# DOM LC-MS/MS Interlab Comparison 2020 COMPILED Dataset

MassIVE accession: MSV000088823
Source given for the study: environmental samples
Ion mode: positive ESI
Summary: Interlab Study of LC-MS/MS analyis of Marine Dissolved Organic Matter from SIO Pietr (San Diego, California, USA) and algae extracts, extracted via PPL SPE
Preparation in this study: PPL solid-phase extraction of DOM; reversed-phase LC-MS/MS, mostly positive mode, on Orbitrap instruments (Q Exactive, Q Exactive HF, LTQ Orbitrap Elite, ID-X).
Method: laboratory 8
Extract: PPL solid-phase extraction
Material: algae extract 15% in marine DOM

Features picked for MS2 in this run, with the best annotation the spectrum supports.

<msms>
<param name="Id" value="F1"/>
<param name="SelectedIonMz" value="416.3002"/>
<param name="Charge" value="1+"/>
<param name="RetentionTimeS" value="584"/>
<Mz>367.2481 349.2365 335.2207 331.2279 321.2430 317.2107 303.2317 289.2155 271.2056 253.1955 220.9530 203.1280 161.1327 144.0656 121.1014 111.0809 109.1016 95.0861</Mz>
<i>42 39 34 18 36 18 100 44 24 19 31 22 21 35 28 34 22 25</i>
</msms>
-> The ion is C22H42NO6+.
Annotated peaks: 95.0861 = C7H11+ | 109.1016 = C8H13+ | 111.0809 = C7H11O+ | 121.1014 = C9H13+ | 161.1327 = C12H17+ | 203.1280 = C10H19O4+ | 253.1955 = C19H25+ | 271.2056 = C19H27O+ | 303.2317 = C20H31O2+ | 317.2107 = C20H29O3+ | 321.2430 = C20H33O3+ | 331.2279 = C21H31O3+ | 367.2481 = C21H35O5+

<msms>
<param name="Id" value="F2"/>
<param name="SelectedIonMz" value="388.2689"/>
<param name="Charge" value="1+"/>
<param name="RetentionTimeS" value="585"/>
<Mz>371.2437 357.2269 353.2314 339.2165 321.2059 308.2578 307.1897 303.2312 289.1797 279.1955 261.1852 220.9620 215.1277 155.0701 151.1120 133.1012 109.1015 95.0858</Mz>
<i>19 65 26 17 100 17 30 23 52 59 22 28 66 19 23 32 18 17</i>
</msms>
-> Likely formula C20H34O6 ([M+NH4]+, ion C20H38NO6+).
Annotated peaks: 95.0858 = C7H11+ | 109.1015 = C8H13+ | 133.1012 = C10H13+ | 151.1120 = C10H15O+ | 155.0701 = C8H11O3+ | 215.1277 = C11H19O4+ | 261.1852 = C17H25O2+ | 279.1955 = C17H27O3+ | 289.1797 = C18H25O3+ | 321.2059 = C19H29O4+ | 339.2165 = C19H31O5+ | 357.2269 = C19H33O6+ | 371.2437 = C20H35O6+

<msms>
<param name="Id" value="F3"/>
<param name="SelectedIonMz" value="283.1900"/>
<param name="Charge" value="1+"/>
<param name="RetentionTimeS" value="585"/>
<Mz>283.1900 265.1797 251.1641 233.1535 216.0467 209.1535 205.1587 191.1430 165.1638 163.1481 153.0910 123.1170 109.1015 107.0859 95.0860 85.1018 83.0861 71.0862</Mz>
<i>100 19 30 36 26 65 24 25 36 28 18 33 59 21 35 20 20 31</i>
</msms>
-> Best ion formula, uncertain: C16H27O4+.
Annotated peaks: 71.0862 = C5H11+ | 83.0861 = C6H11+ | 85.1018 = C6H13+ | 95.0860 = C7H11+ | 107.0859 = C8H11+ | 109.1015 = C8H13+ | 123.1170 = C9H15+ | 153.0910 = C9H13O2+ | 163.1481 = C12H19+ | 165.1638 = C12H21+ | 191.1430 = C13H19O+ | 205.1587 = C14H21O+ | 209.1535 = C13H21O2+ | 233.1535 = C15H21O2+ | 251.1641 = C15H23O3+ | 265.1797 = C16H25O3+ | 283.1900 = precursor

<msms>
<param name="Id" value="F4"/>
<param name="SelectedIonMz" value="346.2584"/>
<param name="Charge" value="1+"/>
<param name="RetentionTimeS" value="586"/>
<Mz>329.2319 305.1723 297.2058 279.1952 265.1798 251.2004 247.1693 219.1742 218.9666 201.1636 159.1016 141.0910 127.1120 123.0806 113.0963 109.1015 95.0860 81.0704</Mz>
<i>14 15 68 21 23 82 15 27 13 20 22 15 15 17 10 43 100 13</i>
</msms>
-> The ion is C18H36NO5+.
Annotated peaks: 81.0704 = C6H9+ | 95.0860 = C7H11+ | 109.1015 = C8H13+ | 113.0963 = C7H13O+ | 123.0806 = C8H11O+ | 127.1120 = C8H15O+ | 141.0910 = C8H13O2+ | 159.1016 = C8H15O3+ | 201.1636 = C15H21+ | 219.1742 = C15H23O+ | 247.1693 = C16H23O2+ | 251.2004 = C16H27O2+ | 265.1798 = C16H25O3+ | 279.1952 = C17H27O3+ | 297.2058 = C17H29O4+ | 329.2319 = C18H33O5+

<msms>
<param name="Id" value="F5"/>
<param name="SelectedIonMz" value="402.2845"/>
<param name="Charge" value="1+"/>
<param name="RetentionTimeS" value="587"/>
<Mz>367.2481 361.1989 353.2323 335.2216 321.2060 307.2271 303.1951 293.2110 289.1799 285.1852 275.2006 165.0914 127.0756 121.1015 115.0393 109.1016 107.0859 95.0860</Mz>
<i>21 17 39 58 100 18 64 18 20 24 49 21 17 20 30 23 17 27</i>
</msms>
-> Likely formula C21H36O6 ([M+NH4]+, ion C21H40NO6+).
Annotated peaks: 95.0860 = C7H11+ | 107.0859 = C8H11+ | 109.1016 = C8H13+ | 115.0393 = C5H7O3+ | 121.1015 = C9H13+ | 127.0756 = C7H11O2+ | 165.0914 = C10H13O2+ | 275.2006 = C18H27O2+ | 285.1852 = C19H25O2+ | 289.1799 = C18H25O3+ | 293.2110 = C18H29O3+ | 303.1951 = C19H27O3+ | 307.2271 = C19H31O3+ | 321.2060 = C19H29O4+ | 335.2216 = C20H31O4+ | 353.2323 = C20H33O5+ | 367.2481 = C21H35O5+

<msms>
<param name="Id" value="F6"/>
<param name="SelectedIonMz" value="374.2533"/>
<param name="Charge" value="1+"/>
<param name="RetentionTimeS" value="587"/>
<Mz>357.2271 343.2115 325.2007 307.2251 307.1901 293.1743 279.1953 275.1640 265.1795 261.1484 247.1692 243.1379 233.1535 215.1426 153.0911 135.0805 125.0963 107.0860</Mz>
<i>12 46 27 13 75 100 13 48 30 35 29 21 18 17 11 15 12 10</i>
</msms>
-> Likely formula C19H32O6 ([M+NH4]+, ion C19H36NO6+).
Annotated peaks: 107.0860 = C8H11+ | 125.0963 = C8H13O+ | 135.0805 = C9H11O+ | 153.0911 = C9H13O2+ | 243.1379 = C16H19O2+ | 247.1692 = C16H23O2+ | 261.1484 = C16H21O3+ | 265.1795 = C16H25O3+ | 275.1640 = C17H23O3+ | 279.1953 = C17H27O3+ | 293.1743 = C17H25O4+ | 307.1901 = C18H27O4+ | 325.2007 = C18H29O5+ | 343.2115 = C18H31O6+ | 357.2271 = C19H33O6+

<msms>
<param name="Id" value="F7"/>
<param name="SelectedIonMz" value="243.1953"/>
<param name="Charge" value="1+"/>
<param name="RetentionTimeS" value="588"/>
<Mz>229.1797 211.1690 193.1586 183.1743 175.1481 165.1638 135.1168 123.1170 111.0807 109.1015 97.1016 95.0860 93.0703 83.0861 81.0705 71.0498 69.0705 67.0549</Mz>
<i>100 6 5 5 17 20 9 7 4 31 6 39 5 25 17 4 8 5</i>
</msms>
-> Likely formula C14H26O3 ([M+H]+, ion C14H27O3+).
Candidates for C14H26O3 [M+H]+, with the chance of each: methyl 11-oxotridecanoate, CCC(=O)CCCCCCCCCC(=O)OC: 14% | none of these: 86%
Annotated peaks: 67.0549 = C5H7+ | 69.0705 = C5H9+ | 71.0498 = C4H7O+ | 81.0705 = C6H9+ | 83.0861 = C6H11+ | 93.0703 = C7H9+ | 95.0860 = C7H11+ | 97.1016 = C7H13+ | 109.1015 = C8H13+ | 111.0807 = C7H11O+ | 123.1170 = C9H15+ | 165.1638 = C12H21+ | 175.1481 = C13H19+ | 183.1743 = C12H23O+ | 193.1586 = C13H21O+ | 211.1690 = C13H23O2+ | 229.1797 = C13H25O3+

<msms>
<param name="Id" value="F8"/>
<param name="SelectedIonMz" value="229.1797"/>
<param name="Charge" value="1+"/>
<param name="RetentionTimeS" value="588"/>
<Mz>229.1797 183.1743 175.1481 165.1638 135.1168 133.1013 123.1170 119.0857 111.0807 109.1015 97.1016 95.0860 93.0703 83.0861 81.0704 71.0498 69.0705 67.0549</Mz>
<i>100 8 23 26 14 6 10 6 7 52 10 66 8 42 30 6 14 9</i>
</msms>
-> The ion is C13H25O3+. Likely class: Fatty Acyls.
Annotated peaks: 67.0549 = C5H7+ | 69.0705 = C5H9+ | 71.0498 = C4H7O+ | 81.0704 = C6H9+ | 83.0861 = C6H11+ | 93.0703 = C7H9+ | 95.0860 = C7H11+ | 97.1016 = C7H13+ | 109.1015 = C8H13+ | 111.0807 = C7H11O+ | 119.0857 = C9H11+ | 123.1170 = C9H15+ | 133.1013 = C10H13+ | 135.1168 = C10H15+ | 165.1638 = C12H21+ | 175.1481 = C13H19+ | 183.1743 = C12H23O+ | 229.1797 = precursor

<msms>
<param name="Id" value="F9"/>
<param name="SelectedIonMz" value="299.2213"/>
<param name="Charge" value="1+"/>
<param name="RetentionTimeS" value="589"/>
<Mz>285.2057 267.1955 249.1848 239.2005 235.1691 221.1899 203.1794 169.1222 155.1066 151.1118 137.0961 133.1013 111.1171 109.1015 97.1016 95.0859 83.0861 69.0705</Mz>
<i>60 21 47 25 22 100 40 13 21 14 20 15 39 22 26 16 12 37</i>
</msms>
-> The ion is C17H31O4+.
Annotated peaks: 69.0705 = C5H9+ | 83.0861 = C6H11+ | 95.0859 = C7H11+ | 97.1016 = C7H13+ | 109.1015 = C8H13+ | 111.1171 = C8H15+ | 133.1013 = C10H13+ | 137.0961 = C9H13O+ | 151.1118 = C10H15O+ | 155.1066 = C9H15O2+ | 169.1222 = C10H17O2+ | 203.1794 = C15H23+ | 221.1899 = C15H25O+ | 235.1691 = C15H23O2+ | 239.2005 = C15H27O2+ | 249.1848 = C16H25O2+ | 267.1955 = C16H27O3+ | 285.2057 = C16H29O4+

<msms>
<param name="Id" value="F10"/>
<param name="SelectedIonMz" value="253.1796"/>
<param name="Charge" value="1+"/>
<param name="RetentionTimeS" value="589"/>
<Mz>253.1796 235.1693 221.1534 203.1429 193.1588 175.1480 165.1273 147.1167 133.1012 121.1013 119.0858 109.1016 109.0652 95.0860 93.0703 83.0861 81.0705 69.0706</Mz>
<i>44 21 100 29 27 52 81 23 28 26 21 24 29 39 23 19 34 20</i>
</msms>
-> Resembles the [M+H]+ spectrum of Methyl jasmonate (CCC=CCC1C(=O)CCC1CC(=O)OC, m/z 225.1485); the precursor differs by +C2H4. Formula C15H24O3, [M+H]+. The scaffold is a hypothesis.
Annotated peaks: 69.0706 = C5H9+ | 81.0705 = C6H9+ | 83.0861 = C6H11+ | 93.0703 = C7H9+ | 95.0860 = C7H11+ | 109.0652 = C7H9O+ | 109.1016 = C8H13+ | 119.0858 = C9H11+ | 121.1013 = C9H13+ | 133.1012 = C10H13+ | 147.1167 = C11H15+ | 165.1273 = C11H17O+ | 175.1480 = C13H19+ | 193.1588 = C13H21O+ | 203.1429 = C14H19O+ | 221.1534 = C14H21O2+ | 235.1693 = C15H23O2+ | 253.1796 = precursor

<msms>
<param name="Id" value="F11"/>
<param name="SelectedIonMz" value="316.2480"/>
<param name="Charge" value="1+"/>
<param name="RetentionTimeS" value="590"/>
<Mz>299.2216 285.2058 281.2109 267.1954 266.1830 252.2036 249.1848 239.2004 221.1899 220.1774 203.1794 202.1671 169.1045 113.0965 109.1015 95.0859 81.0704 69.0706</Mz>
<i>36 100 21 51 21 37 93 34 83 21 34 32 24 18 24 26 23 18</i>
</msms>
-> The ion is C17H34NO4+.
Annotated peaks: 69.0706 = C5H9+ | 81.0704 = C6H9+ | 95.0859 = C7H11+ | 109.1015 = C8H13+ | 113.0965 = C7H13O+ | 203.1794 = C15H23+ | 221.1899 = C15H25O+ | 239.2004 = C15H27O2+ | 249.1848 = C16H25O2+ | 267.1954 = C16H27O3+ | 281.2109 = C17H29O3+ | 285.2058 = C16H29O4+ | 299.2216 = C17H31O4+

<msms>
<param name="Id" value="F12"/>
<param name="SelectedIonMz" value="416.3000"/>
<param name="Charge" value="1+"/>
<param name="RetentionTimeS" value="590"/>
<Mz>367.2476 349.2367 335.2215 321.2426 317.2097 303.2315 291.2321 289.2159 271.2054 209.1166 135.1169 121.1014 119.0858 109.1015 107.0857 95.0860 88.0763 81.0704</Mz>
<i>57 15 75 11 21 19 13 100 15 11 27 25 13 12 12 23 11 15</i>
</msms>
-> Likely formula C22H38O6 ([M+NH4]+, ion C22H42NO6+).
Annotated peaks: 81.0704 = C6H9+ | 95.0860 = C7H11+ | 107.0857 = C8H11+ | 109.1015 = C8H13+ | 119.0858 = C9H11+ | 121.1014 = C9H13+ | 135.1169 = C10H15+ | 209.1166 = C12H17O3+ | 271.2054 = C19H27O+ | 289.2159 = C19H29O2+ | 291.2321 = C19H31O2+ | 303.2315 = C20H31O2+ | 321.2426 = C20H33O3+ | 335.2215 = C20H31O4+ | 367.2476 = C21H35O5+

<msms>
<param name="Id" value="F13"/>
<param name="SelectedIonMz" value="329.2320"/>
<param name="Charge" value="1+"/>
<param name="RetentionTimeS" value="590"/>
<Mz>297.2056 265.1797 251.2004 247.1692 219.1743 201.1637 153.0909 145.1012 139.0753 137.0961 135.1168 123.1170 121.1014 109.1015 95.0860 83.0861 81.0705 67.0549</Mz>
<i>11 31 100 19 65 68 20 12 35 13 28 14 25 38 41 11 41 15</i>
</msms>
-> Likely formula C18H32O5 ([M+H]+, ion C18H33O5+).
Annotated peaks: 67.0549 = C5H7+ | 81.0705 = C6H9+ | 83.0861 = C6H11+ | 95.0860 = C7H11+ | 109.1015 = C8H13+ | 121.1014 = C9H13+ | 123.1170 = C9H15+ | 135.1168 = C10H15+ | 137.0961 = C9H13O+ | 139.0753 = C8H11O2+ | 145.1012 = C11H13+ | 153.0909 = C9H13O2+ | 201.1637 = C15H21+ | 219.1743 = C15H23O+ | 247.1692 = C16H23O2+ | 251.2004 = C16H27O2+ | 265.1797 = C16H25O3+ | 297.2056 = C17H29O4+

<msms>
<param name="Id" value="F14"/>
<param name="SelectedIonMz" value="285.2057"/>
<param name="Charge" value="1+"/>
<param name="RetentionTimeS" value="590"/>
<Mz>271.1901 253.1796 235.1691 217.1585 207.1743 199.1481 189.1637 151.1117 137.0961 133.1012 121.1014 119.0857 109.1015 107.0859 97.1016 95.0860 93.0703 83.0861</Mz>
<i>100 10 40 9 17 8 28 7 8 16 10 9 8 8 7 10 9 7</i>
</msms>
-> The ion is C16H29O4+.
Annotated peaks: 83.0861 = C6H11+ | 93.0703 = C7H9+ | 95.0860 = C7H11+ | 97.1016 = C7H13+ | 107.0859 = C8H11+ | 109.1015 = C8H13+ | 119.0857 = C9H11+ | 121.1014 = C9H13+ | 133.1012 = C10H13+ | 137.0961 = C9H13O+ | 151.1117 = C10H15O+ | 189.1637 = C14H21+ | 199.1481 = C15H19+ | 207.1743 = C14H23O+ | 217.1585 = C15H21O+ | 235.1691 = C15H23O2+ | 253.1796 = C15H25O3+ | 271.1901 = C15H27O4+

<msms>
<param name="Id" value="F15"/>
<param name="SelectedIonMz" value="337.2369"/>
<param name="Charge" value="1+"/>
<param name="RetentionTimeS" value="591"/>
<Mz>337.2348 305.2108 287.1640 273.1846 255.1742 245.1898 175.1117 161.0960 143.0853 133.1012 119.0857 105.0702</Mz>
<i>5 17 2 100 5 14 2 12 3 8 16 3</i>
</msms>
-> The ion is C20H33O4+.
Annotated peaks: 119.0857 = C9H11+ | 133.1012 = C10H13+ | 161.0960 = C11H13O+ | 245.1898 = C17H25O+ | 255.1742 = C18H23O+ | 273.1846 = C18H25O2+ | 305.2108 = C19H29O3+ | 337.2348 = precursor

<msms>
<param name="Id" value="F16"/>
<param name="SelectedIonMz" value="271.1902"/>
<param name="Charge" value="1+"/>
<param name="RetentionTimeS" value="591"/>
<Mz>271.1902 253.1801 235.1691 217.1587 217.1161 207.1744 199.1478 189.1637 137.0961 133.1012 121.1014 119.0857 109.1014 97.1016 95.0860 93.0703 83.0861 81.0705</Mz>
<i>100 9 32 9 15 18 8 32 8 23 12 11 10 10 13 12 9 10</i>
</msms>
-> The ion is C15H27O4+.
Annotated peaks: 81.0705 = C6H9+ | 83.0861 = C6H11+ | 93.0703 = C7H9+ | 95.0860 = C7H11+ | 97.1016 = C7H13+ | 109.1014 = C8H13+ | 119.0857 = C9H11+ | 121.1014 = C9H13+ | 133.1012 = C10H13+ | 137.0961 = C9H13O+ | 189.1637 = C14H21+ | 199.1478 = C15H19+ | 207.1744 = C14H23O+ | 217.1587 = C15H21O+ | 235.1691 = C15H23O2+ | 253.1801 = C15H25O3+ | 271.1902 = precursor

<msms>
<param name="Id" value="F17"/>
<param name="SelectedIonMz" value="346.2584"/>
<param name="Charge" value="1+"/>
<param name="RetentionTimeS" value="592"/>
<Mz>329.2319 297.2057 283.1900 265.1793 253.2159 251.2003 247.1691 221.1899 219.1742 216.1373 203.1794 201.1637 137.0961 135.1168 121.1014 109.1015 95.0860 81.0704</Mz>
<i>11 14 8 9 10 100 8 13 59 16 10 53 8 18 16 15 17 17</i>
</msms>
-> The ion is C18H36NO5+.
Annotated peaks: 81.0704 = C6H9+ | 95.0860 = C7H11+ | 109.1015 = C8H13+ | 121.1014 = C9H13+ | 135.1168 = C10H15+ | 137.0961 = C9H13O+ | 201.1637 = C15H21+ | 203.1794 = C15H23+ | 219.1742 = C15H23O+ | 221.1899 = C15H25O+ | 247.1691 = C16H23O2+ | 251.2003 = C16H27O2+ | 253.2159 = C16H29O2+ | 265.1793 = C16H25O3+ | 283.1900 = C16H27O4+ | 297.2057 = C17H29O4+ | 329.2319 = C18H33O5+

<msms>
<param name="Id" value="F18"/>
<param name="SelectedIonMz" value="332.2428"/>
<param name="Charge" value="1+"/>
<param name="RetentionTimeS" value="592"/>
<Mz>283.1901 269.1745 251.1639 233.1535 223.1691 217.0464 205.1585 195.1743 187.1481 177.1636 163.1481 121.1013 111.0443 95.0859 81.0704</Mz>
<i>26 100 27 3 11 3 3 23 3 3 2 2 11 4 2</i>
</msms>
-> The ion is C17H34NO5+.
Annotated peaks: 111.0443 = C6H7O2+ | 195.1743 = C13H23O+ | 223.1691 = C14H23O2+ | 251.1639 = C15H23O3+ | 269.1745 = C15H25O4+ | 283.1901 = C16H27O4+

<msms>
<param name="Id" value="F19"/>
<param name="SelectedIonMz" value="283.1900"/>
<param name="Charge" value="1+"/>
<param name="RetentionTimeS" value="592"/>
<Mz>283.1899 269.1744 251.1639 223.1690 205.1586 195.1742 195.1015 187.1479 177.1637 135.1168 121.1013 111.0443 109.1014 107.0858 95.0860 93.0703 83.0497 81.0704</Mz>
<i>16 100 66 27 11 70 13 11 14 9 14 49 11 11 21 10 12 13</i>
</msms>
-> The ion is C16H27O4+.
Annotated peaks: 81.0704 = C6H9+ | 83.0497 = C5H7O+ | 93.0703 = C7H9+ | 95.0860 = C7H11+ | 107.0858 = C8H11+ | 109.1014 = C8H13+ | 111.0443 = C6H7O2+ | 121.1013 = C9H13+ | 135.1168 = C10H15+ | 177.1637 = C13H21+ | 187.1479 = C14H19+ | 195.1015 = C11H15O3+ | 195.1742 = C13H23O+ | 205.1586 = C14H21O+ | 223.1690 = C14H23O2+ | 251.1639 = C15H23O3+ | 269.1744 = C15H25O4+ | 283.1899 = precursor

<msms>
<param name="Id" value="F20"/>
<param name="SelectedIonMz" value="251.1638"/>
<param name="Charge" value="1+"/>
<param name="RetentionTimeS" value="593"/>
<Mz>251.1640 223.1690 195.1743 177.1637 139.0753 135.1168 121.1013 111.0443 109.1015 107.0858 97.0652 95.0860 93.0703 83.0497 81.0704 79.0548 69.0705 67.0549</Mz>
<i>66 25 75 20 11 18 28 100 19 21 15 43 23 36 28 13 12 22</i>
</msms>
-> The ion is C15H23O3+.
Annotated peaks: 67.0549 = C5H7+ | 69.0705 = C5H9+ | 79.0548 = C6H7+ | 81.0704 = C6H9+ | 83.0497 = C5H7O+ | 93.0703 = C7H9+ | 95.0860 = C7H11+ | 97.0652 = C6H9O+ | 107.0858 = C8H11+ | 109.1015 = C8H13+ | 111.0443 = C6H7O2+ | 121.1013 = C9H13+ | 135.1168 = C10H15+ | 139.0753 = C8H11O2+ | 177.1637 = C13H21+ | 195.1743 = C13H23O+ | 223.1690 = C14H23O2+ | 251.1640 = precursor

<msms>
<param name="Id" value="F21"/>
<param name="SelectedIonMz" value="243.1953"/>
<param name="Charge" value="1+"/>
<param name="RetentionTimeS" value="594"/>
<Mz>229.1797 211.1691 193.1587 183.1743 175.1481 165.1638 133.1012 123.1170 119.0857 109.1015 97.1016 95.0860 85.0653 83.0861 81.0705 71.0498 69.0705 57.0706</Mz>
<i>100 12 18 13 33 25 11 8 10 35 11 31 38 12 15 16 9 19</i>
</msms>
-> Likely formula C14H26O3 ([M+H]+, ion C14H27O3+).
Candidates for C14H26O3 [M+H]+, with the chance of each: methyl 11-oxotridecanoate, CCC(=O)CCCCCCCCCC(=O)OC: 14% | none of these: 86%
Annotated peaks: 57.0706 = C4H9+ | 69.0705 = C5H9+ | 71.0498 = C4H7O+ | 81.0705 = C6H9+ | 83.0861 = C6H11+ | 85.0653 = C5H9O+ | 95.0860 = C7H11+ | 97.1016 = C7H13+ | 109.1015 = C8H13+ | 119.0857 = C9H11+ | 123.1170 = C9H15+ | 133.1012 = C10H13+ | 165.1638 = C12H21+ | 175.1481 = C13H19+ | 183.1743 = C12H23O+ | 193.1587 = C13H21O+ | 211.1691 = C13H23O2+ | 229.1797 = C13H25O3+

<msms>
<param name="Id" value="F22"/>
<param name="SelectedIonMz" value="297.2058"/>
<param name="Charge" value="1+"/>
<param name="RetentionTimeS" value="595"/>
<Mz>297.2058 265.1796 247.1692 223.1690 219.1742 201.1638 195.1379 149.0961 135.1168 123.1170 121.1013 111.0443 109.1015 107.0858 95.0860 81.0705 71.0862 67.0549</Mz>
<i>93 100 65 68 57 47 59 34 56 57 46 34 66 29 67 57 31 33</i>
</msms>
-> The ion is C17H29O4+.
Annotated peaks: 67.0549 = C5H7+ | 71.0862 = C5H11+ | 81.0705 = C6H9+ | 95.0860 = C7H11+ | 107.0858 = C8H11+ | 109.1015 = C8H13+ | 111.0443 = C6H7O2+ | 121.1013 = C9H13+ | 123.1170 = C9H15+ | 135.1168 = C10H15+ | 149.0961 = C10H13O+ | 195.1379 = C12H19O2+ | 201.1638 = C15H21+ | 219.1742 = C15H23O+ | 223.1690 = C14H23O2+ | 247.1692 = C16H23O2+ | 265.1796 = C16H25O3+ | 297.2058 = precursor

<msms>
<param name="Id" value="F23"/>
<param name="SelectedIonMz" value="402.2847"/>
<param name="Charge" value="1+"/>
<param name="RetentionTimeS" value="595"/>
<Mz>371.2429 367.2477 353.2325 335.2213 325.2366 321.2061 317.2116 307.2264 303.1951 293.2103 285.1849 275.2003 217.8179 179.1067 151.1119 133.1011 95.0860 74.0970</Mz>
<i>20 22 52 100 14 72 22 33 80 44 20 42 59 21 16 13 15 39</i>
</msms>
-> The ion is C21H40NO6+.
Annotated peaks: 95.0860 = C7H11+ | 133.1011 = C10H13+ | 151.1119 = C10H15O+ | 179.1067 = C11H15O2+ | 275.2003 = C18H27O2+ | 285.1849 = C19H25O2+ | 303.1951 = C19H27O3+ | 307.2264 = C19H31O3+ | 317.2116 = C20H29O3+ | 321.2061 = C19H29O4+ | 335.2213 = C20H31O4+ | 353.2325 = C20H33O5+ | 367.2477 = C21H35O5+ | 371.2429 = C20H35O6+

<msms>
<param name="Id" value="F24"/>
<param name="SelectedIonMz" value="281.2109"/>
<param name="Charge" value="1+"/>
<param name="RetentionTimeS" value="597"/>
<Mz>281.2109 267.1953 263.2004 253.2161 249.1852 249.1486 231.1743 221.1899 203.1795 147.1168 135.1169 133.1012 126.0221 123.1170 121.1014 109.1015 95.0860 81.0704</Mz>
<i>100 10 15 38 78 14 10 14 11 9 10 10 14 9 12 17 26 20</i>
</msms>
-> The ion is C17H29O3+.
Annotated peaks: 81.0704 = C6H9+ | 95.0860 = C7H11+ | 109.1015 = C8H13+ | 121.1014 = C9H13+ | 123.1170 = C9H15+ | 133.1012 = C10H13+ | 135.1169 = C10H15+ | 147.1168 = C11H15+ | 203.1795 = C15H23+ | 221.1899 = C15H25O+ | 231.1743 = C16H23O+ | 249.1852 = C16H25O2+ | 253.2161 = C16H29O2+ | 263.2004 = C17H27O2+ | 267.1953 = C16H27O3+ | 281.2109 = precursor

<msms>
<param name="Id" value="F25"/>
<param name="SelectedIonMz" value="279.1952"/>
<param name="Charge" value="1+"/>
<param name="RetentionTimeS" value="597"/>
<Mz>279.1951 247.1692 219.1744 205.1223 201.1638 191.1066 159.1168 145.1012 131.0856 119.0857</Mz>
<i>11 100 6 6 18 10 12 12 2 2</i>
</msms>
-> The ion is C17H27O3+.
Annotated peaks: 145.1012 = C11H13+ | 159.1168 = C12H15+ | 191.1066 = C12H15O2+ | 201.1638 = C15H21+ | 205.1223 = C13H17O2+ | 219.1744 = C15H23O+ | 247.1692 = C16H23O2+ | 279.1951 = precursor

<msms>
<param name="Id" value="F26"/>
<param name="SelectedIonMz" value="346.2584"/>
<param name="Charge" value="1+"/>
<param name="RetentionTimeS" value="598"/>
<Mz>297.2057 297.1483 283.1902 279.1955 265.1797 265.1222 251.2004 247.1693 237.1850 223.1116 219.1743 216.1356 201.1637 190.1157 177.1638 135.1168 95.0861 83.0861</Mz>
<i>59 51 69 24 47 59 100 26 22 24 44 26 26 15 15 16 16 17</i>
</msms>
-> Likely formula C18H32O5 ([M+NH4]+, ion C18H36NO5+).
Annotated peaks: 83.0861 = C6H11+ | 95.0861 = C7H11+ | 135.1168 = C10H15+ | 177.1638 = C13H21+ | 201.1637 = C15H21+ | 219.1743 = C15H23O+ | 237.1850 = C15H25O2+ | 247.1693 = C16H23O2+ | 251.2004 = C16H27O2+ | 265.1797 = C16H25O3+ | 279.1955 = C17H27O3+ | 283.1902 = C16H27O4+ | 297.2057 = C17H29O4+

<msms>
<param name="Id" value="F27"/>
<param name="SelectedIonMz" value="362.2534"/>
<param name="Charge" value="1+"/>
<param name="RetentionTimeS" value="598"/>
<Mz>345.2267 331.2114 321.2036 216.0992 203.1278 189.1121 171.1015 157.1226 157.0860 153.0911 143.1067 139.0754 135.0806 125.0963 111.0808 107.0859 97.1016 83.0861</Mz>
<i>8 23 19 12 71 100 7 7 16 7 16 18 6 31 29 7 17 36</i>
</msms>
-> The ion is C18H36NO6+. Likely class: Fatty Acyls.
Annotated peaks: 83.0861 = C6H11+ | 97.1016 = C7H13+ | 107.0859 = C8H11+ | 111.0808 = C7H11O+ | 125.0963 = C8H13O+ | 135.0806 = C9H11O+ | 139.0754 = C8H11O2+ | 143.1067 = C8H15O2+ | 153.0911 = C9H13O2+ | 157.0860 = C8H13O3+ | 157.1226 = C9H17O2+ | 171.1015 = C9H15O3+ | 189.1121 = C9H17O4+ | 203.1278 = C10H19O4+ | 331.2114 = C17H31O6+

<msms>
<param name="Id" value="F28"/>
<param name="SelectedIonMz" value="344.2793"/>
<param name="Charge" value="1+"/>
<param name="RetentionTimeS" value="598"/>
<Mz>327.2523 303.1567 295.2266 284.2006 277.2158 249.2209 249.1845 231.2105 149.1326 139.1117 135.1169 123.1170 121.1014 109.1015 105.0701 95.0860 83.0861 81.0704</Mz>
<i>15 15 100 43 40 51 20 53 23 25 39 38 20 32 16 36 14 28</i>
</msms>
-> Likely formula C19H34O4 ([M+NH4]+, ion C19H38NO4+).
Annotated peaks: 81.0704 = C6H9+ | 83.0861 = C6H11+ | 95.0860 = C7H11+ | 105.0701 = C8H9+ | 109.1015 = C8H13+ | 121.1014 = C9H13+ | 123.1170 = C9H15+ | 135.1169 = C10H15+ | 139.1117 = C9H15O+ | 149.1326 = C11H17+ | 231.2105 = C17H27+ | 249.1845 = C16H25O2+ | 249.2209 = C17H29O+ | 277.2158 = C18H29O2+ | 295.2266 = C18H31O3+

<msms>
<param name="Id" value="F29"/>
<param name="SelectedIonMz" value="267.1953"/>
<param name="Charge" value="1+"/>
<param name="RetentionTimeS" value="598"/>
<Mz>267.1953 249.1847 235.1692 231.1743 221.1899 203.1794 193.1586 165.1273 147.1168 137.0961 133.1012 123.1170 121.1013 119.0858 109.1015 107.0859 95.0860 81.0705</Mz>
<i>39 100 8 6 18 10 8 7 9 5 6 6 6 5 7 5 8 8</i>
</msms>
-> The ion is C16H27O3+. May be an in-source fragment.
Annotated peaks: 81.0705 = C6H9+ | 95.0860 = C7H11+ | 107.0859 = C8H11+ | 109.1015 = C8H13+ | 119.0858 = C9H11+ | 121.1013 = C9H13+ | 123.1170 = C9H15+ | 133.1012 = C10H13+ | 137.0961 = C9H13O+ | 147.1168 = C11H15+ | 165.1273 = C11H17O+ | 193.1586 = C13H21O+ | 203.1794 = C15H23+ | 221.1899 = C15H25O+ | 231.1743 = C16H23O+ | 235.1692 = C15H23O2+ | 249.1847 = C16H25O2+ | 267.1953 = precursor
